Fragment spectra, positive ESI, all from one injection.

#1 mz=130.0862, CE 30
57.071 <8>(C4H9+) 70.066 <100>(C4H8N+) 71.069 <5> 74.024 <9>(C2H4NO2+)
74.097 <11>(C4H12N+) 84.045 <10>(C4H6NO+) 84.081 <47>(C5H10N+) 85.085 <3>
86.061 <2> 86.097 <16>(C5H12N+) 112.076 <3> 130.086 <94>(precursor)
Interpretation: The ion is C6H12NO2+. It comes off at 7.2 min.

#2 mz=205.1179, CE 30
60.082 <17>(C3H10N+) 70.066 <41>(C4H8N+) 72.081 <100>(C4H10N+) 84.081 <12>(C5H10N+)
100.076 <17>(C5H10NO+) 130.086 <10>(C6H12NO2+) 133.061 <22>(C4H9N2O3+) 138.055 <8>(C7H8NO2+)
140.070 <15>(C7H10NO2+) 144.065 <13>(C6H10NO3+) 144.102 <55>(C7H14NO2+) 146.027 <15>
158.081 <11>(C7H12NO3+) 186.059 <28> 188.070 <13> 188.091 <10>(C8H14NO4+)
203.138 <9> 205.117 <12>(precursor)
Interpretation: The ion is C8H17N2O4+. It comes off at 7.2 min.

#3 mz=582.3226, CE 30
70.066 <10>(C4H8N+) 84.081 <10>(C5H10N+) 116.071 <3> 129.102 <100>(C6H13N2O+)
130.105 <5> 215.139 <23>(C10H19N2O3+) 216.142 <2> 240.098 <2>
240.134 <9>(C11H18N3O3+) 343.234 <4>(C16H31N4O4+) 351.165 <3> 465.247 <3>
582.323 <7>(precursor)
Interpretation: Likely formula C26H43N7O8 ([M+H]+, ion C26H44N7O8+). It comes off at 7.2 min.
Chance of each structure for C26H43N7O8 [M+H]+: CC(C)C(NC(=O)C1CCCN1C(=O)C(CCCCN)NC(=O)C(CCC(N)=O)NC(=O)C1CCC(=O)N1)C(=O)O (in silico) (0.21) | none of these (0.79)

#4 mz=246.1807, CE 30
70.066 <46>(C4H8N+) 72.081 <76>(C4H10N+) 84.081 <50>(C5H10N+) 88.022 <14>
98.097 <19>(C6H12N+) 115.123 <13>(C6H15N2+) 116.071 <7>(C5H10NO2+) 118.086 <5>(C5H12NO2+)
130.050 <8>(C5H8NO3+) 130.086 <38>(C6H12NO2+) 144.102 <7>(C7H14NO2+) 147.076 <20>(C5H11N2O3+)
147.113 <100>(C6H15N2O2+) 148.116 <7> 183.149 <44>(C10H19N2O+) 184.152 <5>
244.129 <7> 246.181 <49>(precursor)
Interpretation: Likely formula C11H23N3O3 ([M+H]+, ion C11H24N3O3+). Likely class: Carboxylic acids and derivatives. It comes off at 7.2 min.

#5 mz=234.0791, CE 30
70.066 <22>(C4H8N+) 72.081 <18>(C4H10N+) 84.081 <28>(C5H10N+) 88.022 <23>(C3H6NS+)
88.040 <9>(C3H6NO2+) 101.060 <11>(C5H9O2+) 104.053 <9>(C4H10NS+) 105.001 <13>(C3H5O2S+)
110.071 <12> 130.086 <35>(C6H12NO2+) 142.050 <17>(C6H8NO3+) 142.068 <13>(C7H12NS+)
144.993 <12> 170.063 <17>(C8H12NOS+) 187.107 <12> 188.037 <24>(C7H10NO3S+)
188.074 <100>(C8H14NO2S+) 234.078 <25>(precursor)
Interpretation: Likely formula C9H15NO4S ([M+H]+, ion C9H16NO4S+). It comes off at 7.2 min.

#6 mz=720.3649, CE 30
84.081 <15>(C5H10N+) 110.071 <65>(C5H8N3+) 129.102 <36>(C6H13N2O+) 156.077 <32>(C6H10N3O2+)
235.118 <75> 251.150 <22> 253.129 <63> 355.160 <18>
440.250 <31> 450.234 <54> 468.244 <44> 492.219 <34>
577.308 <100>(C26H41N8O7+) 578.311 <35> 605.303 <84>(C27H41N8O8+) 606.307 <29>
623.314 <32>(C27H43N8O9+) 720.366 <21>(precursor)
Interpretation: Likely formula C32H49N9O10 ([M+H]+, ion C32H50N9O10+). Likely class: Polypeptides. It comes off at 7.2 min.

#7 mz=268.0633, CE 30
72.081 <5>(C4H10N+) 84.081 <5>(C5H10N+) 86.990 <4>(C3H3OS+) 105.001 <7>(C3H5O2S+)
110.071 <7> 118.065 <17>(C8H8N+) 120.081 <4>(C8H10N+) 122.071 <8>
148.023 <6>(C8H6NS+) 149.026 <5> 164.070 <15>(C9H10NO2+) 176.053 <16>(C10H10NS+)
206.081 <4>(C11H12NO3+) 222.058 <100>(C11H12NO2S+) 223.062 <13> 223.141 <9>
224.092 <6>(C11H14NO4+) 251.102 <5>
Interpretation: Likely formula C12H13NO4S ([M+H]+, ion C12H14NO4S+). It comes off at 7.2 min.
Chance of each structure for C12H13NO4S [M+H]+: O=C(O)C1CSC(Cc2ccccc2)(C(=O)O)N1 (in silico) (0.17) | O=C(O)C1CSC(C(C(=O)O)c2ccccc2)N1 (0.03) | none of these (0.80)

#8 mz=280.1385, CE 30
70.066 <8>(C4H8N+) 72.081 <14>(C4H10N+) 84.081 <8>(C5H10N+) 99.044 <11>(C5H7O2+)
102.055 <7>(C4H8NO2+) 116.071 <8>(C5H10NO2+) 117.055 <20>(C5H9O3+) 118.086 <35>(C5H12NO2+)
123.055 <7> 130.086 <30>(C6H12NO2+) 145.019 <7> 148.034 <9>
175.983 <13> 176.037 <11> 216.123 <21>(C10H18NO4+) 234.123 <11>
234.133 <79>(C10H20NO5+) 280.141 <100>(precursor)
Interpretation: Likely formula C11H21NO7 ([M+H]+, ion C11H22NO7+). It comes off at 7.2 min.

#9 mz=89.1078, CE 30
72.045 <2> 72.081 <100>(C4H10N+) 73.085 <5>
Interpretation: The ion is C4H13N2+. Possibly formed in the source. It comes off at 7.3 min.

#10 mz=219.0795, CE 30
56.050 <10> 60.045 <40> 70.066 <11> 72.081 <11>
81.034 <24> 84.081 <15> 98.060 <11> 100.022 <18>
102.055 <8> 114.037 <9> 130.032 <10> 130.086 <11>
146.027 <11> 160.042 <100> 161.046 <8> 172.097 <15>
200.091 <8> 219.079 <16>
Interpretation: Unknown. It comes off at 7.3 min.

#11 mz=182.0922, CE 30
95.061 <12>(C5H7N2+) 109.076 <48>(C6H9N2+) 110.080 <3> 119.049 <2>
121.076 <2>(C7H9N2+) 123.044 <4>(C7H7O2+) 136.076 <14> 136.087 <32>(C7H10N3+)
137.090 <2> 138.102 <7>(C7H12N3+) 147.044 <2> 165.054 <7>
165.065 <1> 182.092 <100>(precursor)
Interpretation: The ion is C8H12N3O2+. Likely class: Carboxylic acids and derivatives. It comes off at 7.3 min.

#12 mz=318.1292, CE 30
70.066 <6>(C4H8N+) 72.081 <7>(C4H10N+) 84.081 <9>(C5H10N+) 86.097 <4>(C5H12N+)
116.071 <7>(C5H10NO2+) 118.086 <4>(C5H12NO2+) 129.102 <10>(C6H13N2O+) 130.086 <3>
144.102 <4>(C7H14NO2+) 146.027 <7> 158.092 <100>(C6H12N3O2+) 158.117 <3>
159.095 <6> 185.055 <3> 194.105 <4> 202.017 <5>
316.150 <2> 318.129 <23>(precursor)
Interpretation: Formula only (level 4): C12H19N3O7, [M+H]+. It comes off at 7.3 min.

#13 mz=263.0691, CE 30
100.022 <8>(C4H6NS+) 105.001 <3> 146.027 <100>(C5H8NO2S+) 147.030 <5>
217.064 <3> 263.069 <5>(precursor)
Interpretation: Likely formula C9H14N2O5S ([M+H]+, ion C9H15N2O5S+). It comes off at 7.3 min.
Chance of each structure for C9H14N2O5S [M+H]+: CC(NC(=O)C1(C)NC(C(=O)O)CS1)C(=O)O (in silico) (0.19) | none of these (0.81)

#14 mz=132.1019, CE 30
69.071 <4>(C5H9+) 70.066 <2> 72.045 <8>(C3H6NO+) 73.040 <8>
74.024 <7>(C2H4NO2+) 84.081 <4>(C5H10N+) 86.097 <100>(C5H12N+) 87.100 <6>
88.076 <4> 90.055 <22>(C3H8NO2+) 115.050 <22> 130.086 <3>
130.159 <7> 132.102 <4>(precursor)
Interpretation: Likely formula C6H13NO2 ([M+H]+, ion C6H14NO2+). It comes off at 7.3 min.
Chance of each structure for C6H13NO2 [M+H]+: Leucine, CC(C)CC(N)C(=O)O (0.31) | Isoleucine, CCC(C)C(N)C(=O)O (0.05) | none of these (0.64)

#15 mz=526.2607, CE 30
70.066 <6>(C4H8N+) 72.081 <6>(C4H10N+) 81.034 <10>(C5H5O+) 86.097 <24>(C5H12N+)
110.071 <100>(C5H8N3+) 111.075 <6> 156.077 <7>(C6H10N3O2+) 160.060 <6>(C6H10NO4+)
187.071 <8>(C7H11N2O4+) 209.103 <14> 227.113 <76> 228.117 <8>
359.028 <6> 391.208 <10> 409.220 <6>(C18H29N6O5+) 437.214 <7>(C19H29N6O6+)
508.250 <6>(C22H34N7O7+) 526.262 <6>(precursor)
Interpretation: Likely formula C22H35N7O8 ([M+H]+, ion C22H36N7O8+). It comes off at 7.3 min.
Chance of each structure for C22H35N7O8 [M+H]+: CCC(C)C(NC(=O)CNC(=O)C(N)CCC(=O)O)C(=O)NC(Cc1cnc[nH]1)C(=O)NC(C)C(=O)O (in silico) (0.14) | CC(C)CC(NC(=O)CNC(=O)C(N)CCC(=O)O)C(=O)NC(Cc1cnc[nH]1)C(=O)NC(C)C(=O)O (0.08) | none of these (0.78)

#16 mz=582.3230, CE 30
70.066 <7>(C4H8N+) 84.081 <9>(C5H10N+) 129.102 <100>(C6H13N2O+) 130.105 <6>
215.139 <25>(C10H19N2O3+) 216.142 <2> 240.098 <2> 240.134 <7>(C11H18N3O3+)
343.233 <3> 351.166 <4> 465.245 <4> 582.324 <6>(precursor)
Interpretation: Likely formula C26H43N7O8 ([M+H]+, ion C26H44N7O8+). Likely class: Polypeptides. It comes off at 7.4 min.
Chance of each structure for C26H43N7O8 [M+H]+: CC(C)C(NC(=O)C1CCCN1C(=O)C(CCCCN)NC(=O)C(CCC(N)=O)NC(=O)C1CCC(=O)N1)C(=O)O (in silico) (0.21) | none of these (0.79)

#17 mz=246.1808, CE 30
70.066 <50>(C4H8N+) 72.081 <100>(C4H10N+) 84.045 <11>(C4H6NO+) 84.081 <30>(C5H10N+)
88.022 <17> 98.097 <63>(C6H12N+) 115.123 <44>(C6H15N2+) 116.071 <27>(C5H10NO2+)
118.086 <33>(C5H12NO2+) 130.050 <13>(C5H8NO3+) 130.086 <20>(C6H12NO2+) 132.011 <12>
133.097 <14>(C5H13N2O2+) 147.076 <11>(C5H11N2O3+) 147.113 <48>(C6H15N2O2+) 183.149 <23>(C10H19N2O+)
184.097 <11> 246.181 <21>(precursor)
Interpretation: Likely formula C11H23N3O3 ([M+H]+, ion C11H24N3O3+). It comes off at 7.4 min.

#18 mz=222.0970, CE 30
84.081 <29>(C5H10N+) 102.055 <34>(C4H8NO2+) 120.056 <20> 122.027 <17>
126.055 <19>(C6H8NO2+) 130.086 <47>(C6H12NO2+) 136.076 <65> 138.055 <19>(C7H8NO2+)
144.065 <16>(C6H10NO3+) 165.054 <60> 175.086 <34> 176.053 <34>
176.091 <100>(C7H14NO4+) 177.077 <25>(C7H13O5+) 182.081 <19> 182.092 <21>
204.087 <16>(C8H14NO5+) 222.097 <32>(precursor)
Interpretation: Likely formula C8H15NO6 ([M+H]+, ion C8H16NO6+). Likely class: Carboxylic acids and derivatives. It comes off at 7.4 min.

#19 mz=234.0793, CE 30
70.066 <14>(C4H8N+) 72.081 <11>(C4H10N+) 84.081 <26>(C5H10N+) 88.022 <11>(C3H6NS+)
88.040 <8>(C3H6NO2+) 104.053 <13>(C4H10NS+) 105.001 <10>(C3H5O2S+) 116.071 <11>(C5H10NO2+)
130.086 <32>(C6H12NO2+) 142.050 <30>(C6H8NO3+) 142.068 <12>(C7H12NS+) 160.043 <10>(C6H10NO2S+)
170.063 <18>(C8H12NOS+) 188.037 <33>(C7H10NO3S+) 188.074 <100>(C8H14NO2S+) 189.077 <10>
218.084 <12> 234.078 <19>(precursor)
Interpretation: Likely formula C9H15NO4S ([M+H]+, ion C9H16NO4S+). Likely class: Carboxylic acids and derivatives. It comes off at 7.4 min.

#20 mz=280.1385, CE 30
72.081 <8>(C4H10N+) 99.044 <6>(C5H7O2+) 114.055 <4>(C5H8NO2+) 117.055 <9>(C5H9O3+)
118.086 <17>(C5H12NO2+) 120.081 <5>(C8H10N+) 123.055 <5> 130.086 <16>(C6H12NO2+)
132.011 <5> 142.050 <6>(C6H8NO3+) 148.034 <5> 148.133 <5>(C7H18NO2+)
175.983 <9> 176.037 <12> 216.123 <11>(C10H18NO4+) 234.123 <18>
234.133 <46>(C10H20NO5+) 280.141 <100>(precursor)
Interpretation: Likely formula C11H21NO7 ([M+H]+, ion C11H22NO7+). Likely class: Carboxylic acids and derivatives. It comes off at 7.4 min.

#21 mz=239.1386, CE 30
56.050 <14>(C3H6N+) 70.066 <20>(C4H8N+) 84.045 <10>(C4H6NO+) 84.081 <17>(C5H10N+)
114.055 <23>(C5H8NO2+) 134.027 <21> 142.050 <34>(C6H8NO3+) 176.107 <10>(C11H14NO+)
178.097 <12> 192.069 <13> 193.133 <100>(C11H17N2O+) 194.137 <14>
195.113 <10>(C10H15N2O2+) 212.128 <14>(C11H18NO3+) 221.092 <20> 221.128 <21>(C12H17N2O2+)
223.107 <11>(C11H15N2O3+) 239.139 <73>(precursor)
Interpretation: The ion is C12H19N2O3+. It comes off at 7.4 min.

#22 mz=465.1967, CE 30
70.066 <7>(C4H8N+) 72.081 <6>(C4H10N+) 86.097 <3> 89.108 <3>
110.072 <2> 116.071 <29>(C5H10NO2+) 136.076 <100>(C8H10NO+) 137.079 <7>
158.063 <3> 159.076 <8>(C6H11N2O3+) 164.082 <3> 165.055 <4>(C9H9O3+)
182.081 <5>(C9H12NO3+) 187.071 <9>(C7H11N2O4+) 279.133 <7>(C14H19N2O4+) 305.112 <3>
Interpretation: Likely formula C21H28N4O8 ([M+H]+, ion C21H29N4O8+). It comes off at 7.4 min.

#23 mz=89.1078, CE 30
70.066 <3> 72.045 <2> 72.081 <100>(C4H10N+) 73.085 <5>
Interpretation: The ion is C4H13N2+. Likely class: Organonitrogen compounds. Possibly formed in the source. It comes off at 7.5 min.

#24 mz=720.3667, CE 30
110.071 <66>(C5H8N3+) 129.102 <36>(C6H13N2O+) 156.077 <38>(C6H10N3O2+) 235.119 <71>
251.150 <22> 253.129 <61> 351.249 <19> 355.160 <22>
440.250 <25> 450.234 <49> 468.244 <35> 492.219 <34>
577.308 <100>(C26H41N8O7+) 578.311 <31> 605.303 <75>(C27H41N8O8+) 606.307 <28>
623.314 <35>(C27H43N8O9+) 720.367 <18>(precursor)
Interpretation: Likely formula C32H49N9O10 ([M+H]+, ion C32H50N9O10+). It comes off at 7.5 min.

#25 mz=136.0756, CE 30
70.066 <2> 88.076 <10> 91.055 <69>(C7H7+) 92.058 <5>
98.097 <5> 107.049 <1> 109.065 <2> 118.065 <4>(C8H8N+)
119.049 <59>(C8H7O+) 120.053 <5> 134.081 <2> 134.117 <4>
136.076 <100>(precursor)
Interpretation: The ion is C8H10NO+. It comes off at 7.5 min.

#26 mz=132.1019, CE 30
69.071 <4>(C5H9+) 70.066 <3> 72.045 <11>(C3H6NO+) 73.040 <11>
74.024 <4> 84.081 <4> 86.097 <100>(C5H12N+) 87.100 <6>
88.076 <12>(C4H10NO+) 90.055 <29>(C3H8NO2+) 115.050 <30> 130.086 <2>
132.102 <4>(precursor)
Interpretation: Likely formula C6H13NO2 ([M+H]+, ion C6H14NO2+). It comes off at 7.5 min.
Chance of each structure for C6H13NO2 [M+H]+: Leucine, CC(C)CC(N)C(=O)O (0.31) | Isoleucine, CCC(C)C(N)C(=O)O (0.05) | none of these (0.64)

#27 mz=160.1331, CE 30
55.055 <3>(C4H7+) 60.082 <14>(C3H10N+) 70.066 <2>(C4H8N+) 83.050 <2>(C5H7O+)
86.006 <1> 96.081 <6>(C6H10N+) 98.006 <2> 101.060 <21>(C5H9O2+)
112.087 <5> 114.001 <4> 114.037 <4> 114.091 <2>(C6H12NO+)
116.071 <1>(C5H10NO2+) 141.995 <1> 142.086 <5> 143.003 <4>
158.092 <18> 160.133 <100>(precursor)
Interpretation: The ion is C8H18NO2+. It comes off at 7.6 min.

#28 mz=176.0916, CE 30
70.066 <43>(C4H8N+) 86.006 <8> 87.045 <32>(C4H7O2+) 88.076 <7>(C4H10NO+)
90.055 <9>(C3H8NO2+) 112.076 <100>(C6H10NO+) 113.079 <10> 114.001 <27>
114.083 <55> 116.071 <19>(C5H10NO2+) 130.086 <33>(C6H12NO2+) 132.011 <8>
134.081 <8>(C5H12NO3+) 136.076 <9> 158.081 <12>(C7H12NO3+) 160.006 <62>
160.043 <7> 176.092 <37>(precursor)
Interpretation: Likely formula C7H13NO4 ([M+H]+, ion C7H14NO4+). It comes off at 7.6 min.

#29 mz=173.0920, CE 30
70.066 <100>(C4H8N+) 71.069 <4> 112.076 <16>(C6H10NO+) 114.055 <13>(C5H8NO2+)
116.071 <5>(C5H10NO2+) 117.066 <7>(C4H9N2O2+) 125.107 <4> 127.050 <17>(C5H7N2O2+)
127.076 <5> 127.087 <4> 128.071 <19>(C6H10NO2+) 129.012 <4>
130.067 <13> 144.081 <14> 145.061 <8>(C5H9N2O3+) 156.065 <7>(C7H10NO3+)
171.113 <24> 173.092 <43>(precursor)
Interpretation: The ion is C7H13N2O3+. Possibly formed in the source. It comes off at 7.6 min.

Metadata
Sample origin: Mus musculus gut microbiota
Mass spectrometer: Thermo Q Exactive Orbitrap
Method: HILIC positive mode
Material: culture medium of fecal microbiota
Time: 24 h
Dose: 4 g/L
Treatment: 13C-cellulose
This injection: matrix: Media
Dataset: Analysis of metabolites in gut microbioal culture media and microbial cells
